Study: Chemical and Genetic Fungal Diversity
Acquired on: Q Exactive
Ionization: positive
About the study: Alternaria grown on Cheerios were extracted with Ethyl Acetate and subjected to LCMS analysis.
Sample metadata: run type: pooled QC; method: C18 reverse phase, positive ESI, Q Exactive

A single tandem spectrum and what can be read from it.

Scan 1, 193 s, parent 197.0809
197.081 100 C10H13O4+ (precursor)
181.086 3
179.105 3
179.070 10 C10H11O3+ (loss of H2O)
178.086 3
161.060 4 C10H9O2+ (loss of 2 H2O)
153.091 8 C9H13O2+ (loss of CO2)
151.075 10 C9H11O2+ (loss of CH2O2)
142.050 3
140.034 8
138.063 3
137.060 61 C8H9O2+ (loss of C2H4O2)
133.065 8 C9H9O+ (loss of CH2O2 + H2O)
128.034 9
125.023 5 C6H5O3+ (loss of C4H8O)
123.080 3 C8H11O+ (loss of C2H2O3)
123.044 6 C7H7O2+ (loss of C3H6O2)
112.076 15
109.065 25 C7H9O+ (loss of C3H4O3)
107.086 2
105.070 5 C8H9+ (loss of C2H4O4)
97.028 7 C5H5O2+ (loss of C5H8O2)
95.086 5 C7H11+ (loss of C3H2O4)
95.049 6 C6H7O+ (loss of C4H6O3)
81.070 22 C6H9+ (loss of C4H4O4)
79.054 3 C6H7+ (loss of C4H6O4)
69.070 11 C5H9+ (loss of C5H4O4)
67.054 2 C5H7+ (loss of C5H6O4)
-> Composition C10H13O4+; not identified further.
